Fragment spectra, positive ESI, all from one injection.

{"spectrum_id": "F1", "prec_mz": 88.0755, "charge_state": "1+", "ce": 50, "MZ": [43.0178, 43.0541, 70.0650, 88.0757], "abundance": [26, 8, 45, 100], "annotation": ["C2H3O+ loss of C2H7N", "C3H7+ loss of CH3NO", "C4H8N+ loss of H2O", "C4H10NO+ (precursor)"]}
Result: C4H10NO+; most likely C4H9NO as [M+H]+. No structure assigned. (p = 0.93). RT 12.5 min.

{"spectrum_id": "F2", "prec_mz": 246.1809, "charge_state": "1+", "ce": 50, "MZ": [58.0652, 100.0761, 117.1025, 246.1805], "abundance": [45, 100, 81, 74], "annotation": ["C3H8N+", "C5H10NO+", "C5H13N2O+", "C11H24N3O3+ (precursor)"]}
Result: Ion formula C11H24N3O3+; adduct and structure open. (p = 0.95). RT 12.6 min.

{"spectrum_id": "F3", "prec_mz": 128.0704, "charge_state": "1+", "ce": 50, "MZ": [55.0543, 82.0653, 128.0709], "abundance": [23, 100, 87], "annotation": ["C4H7+ loss of C2H3NO2", "C5H8N+ loss of CH2O2", "C6H10NO2+ (precursor)"]}
Result: Ion formula C6H10NO2+; adduct and structure open. (p = 1.00). RT 12.5 min.
Chance of each structure: O=C(O)C1=NCCCC1 as [M+H]+ (0.31) | Isoguvacine, O=C(O)C1=CCNCC1 as [M+H]+ (0.07) | O=C(O)C1CCC(O)CN1 as [M+H-H2O]+ (0.04) | 4-Methylene-proline, C=C1CNC(C(=O)O)C1 as [M+H]+ (0.04) | something else (0.54)

{"spectrum_id": "F4", "prec_mz": 184.1805, "charge_state": "1+", "ce": 50, "MZ": [70.0654, 72.0807, 86.0962, 113.1075, 125.0005], "abundance": [35, 67, 36, 100, 59], "annotation": ["C4H8N+", "C4H10N+", "C5H12N+ loss of C5H10N2", "C6H13N2+ loss of C4H9N", ""]}
Result: Ion formula C10H22N3+; adduct and structure open. (p = 0.99). RT 12.5 min.

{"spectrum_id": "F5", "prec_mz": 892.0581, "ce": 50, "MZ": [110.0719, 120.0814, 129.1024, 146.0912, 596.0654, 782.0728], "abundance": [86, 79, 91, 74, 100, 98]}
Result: Not annotated. RT 12.5 min.

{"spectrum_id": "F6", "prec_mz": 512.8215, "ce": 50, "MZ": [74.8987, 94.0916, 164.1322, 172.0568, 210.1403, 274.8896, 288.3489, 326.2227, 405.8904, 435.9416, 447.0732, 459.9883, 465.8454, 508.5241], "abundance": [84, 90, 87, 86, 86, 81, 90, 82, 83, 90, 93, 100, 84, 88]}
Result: Unassigned. RT 12.6 min.

{"spectrum_id": "F7", "prec_mz": 332.3307, "charge_state": "1+", "ce": 50, "MZ": [58.0650, 91.0541, 123.0398, 240.2684, 244.7655, 322.2549, 332.3307], "abundance": [38, 100, 2, 20, 1, 1, 80], "annotation": ["C3H8N+", "C7H7+", "", "C16H34N+ loss of C7H8", "", "", "C23H42N+ (precursor)"]}
Result: Ion formula C23H42N+; adduct and structure open. Class: Benzene and substituted derivatives. (p = 1.00). RT 12.6 min.

{"spectrum_id": "F8", "prec_mz": 100.1118, "charge_state": "1+", "ce": 50, "MZ": [52.0832, 55.0543, 59.9131, 83.0855, 100.1120], "abundance": [7, 21, 7, 9, 100], "annotation": ["", "C4H7+ loss of C2H7N", "", "C6H11+ loss of NH3", "C6H14N+ (precursor)"]}
Result: Ion formula C6H14N+; adduct and structure open. (p = 1.00). RT 12.6 min.

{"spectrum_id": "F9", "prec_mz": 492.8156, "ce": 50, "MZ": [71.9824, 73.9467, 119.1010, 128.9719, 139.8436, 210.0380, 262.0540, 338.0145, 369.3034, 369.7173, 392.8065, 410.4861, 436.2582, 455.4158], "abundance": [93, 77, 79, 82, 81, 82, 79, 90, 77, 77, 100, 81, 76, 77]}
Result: Unassigned. RT 12.5 min.

{"spectrum_id": "F10", "prec_mz": 116.0704, "charge_state": "1+", "ce": 50, "MZ": [55.0543, 70.0651, 72.0809, 73.0841, 79.9978, 98.0966, 107.9057, 116.0712], "abundance": [6, 100, 26, 10, 5, 18, 6, 19], "annotation": ["C4H7+ loss of CH3NO2", "C4H8N+ pyrrolinium (proline/pyrrolidine immonium)", "C4H10N+ loss of CO2", "", "", "", "", "C5H10NO2+ (precursor)"]}
Result: [M+H]+ of C5H9NO2: Proline, O=C(O)C1CCCN1. Class: Carboxylic acids and derivatives. (p = 0.93). RT 12.5 min.
Chance of each structure for C5H9NO2 [M+H]+: Proline, O=C(O)C1CCCN1 (0.93) | something else (0.07)

{"spectrum_id": "F11", "prec_mz": 114.0912, "charge_state": "1+", "ce": 50, "MZ": [44.0495, 58.9008, 68.0497, 72.0810, 86.0600, 86.0713, 114.0917], "abundance": [100, 4, 5, 14, 9, 7, 21], "annotation": ["C2H6N+ loss of C4H6O", "", "C4H6N+ loss of C2H6O", "C4H10N+ loss of C2H2O", "C4H8NO+ loss of C2H4", "", "C6H12NO+ (precursor)"]}
Result: Ion formula C6H12NO+; adduct and structure open. (p = 0.97). RT 12.6 min.

{"spectrum_id": "F12", "prec_mz": 115.1228, "charge_state": "1+", "ce": 50, "MZ": [44.0496, 55.0542, 70.0652, 72.0808, 98.0965, 115.1232], "abundance": [4, 23, 10, 100, 5, 13], "annotation": ["", "C4H7+ loss of C2H8N2", "C4H8N+ loss of C2H7N", "C4H10N+ loss of C2H5N", "C6H12N+ loss of NH3", "C6H15N2+ (precursor)"]}
Result: C6H15N2+; most likely C6H14N2 as [M+H]+. No structure assigned. (p = 0.74). RT 12.5 min.
Chance of each structure for C6H14N2 [M+H]+: 2,4,5-trimethylimidazolidine, CC1NC(C)C(C)N1 (0.05) | 2-methyl-1,3-diazepane, CC1NCCCCN1 (0.04) | N'-ethenylbutane-1,4-diamine, C=CNCCCCN (0.04) | 2-(aziridin-1-yl)-2-methylpropan-1-amine, CC(C)(CN)N1CC1 (0.03) | something else (0.84)

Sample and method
Sample origin: Homo sapiens (uninfected)
Mass spectrometer: Thermo Orbitrap Exploris 240
This injection: material: red blood cells; time: 8 h; health: uninfected; dose: 41 µM; chromatography: HILIC; Atlantis Premier BEH Z-HILIC (100 x 2.1mm, 1.7um)
Project: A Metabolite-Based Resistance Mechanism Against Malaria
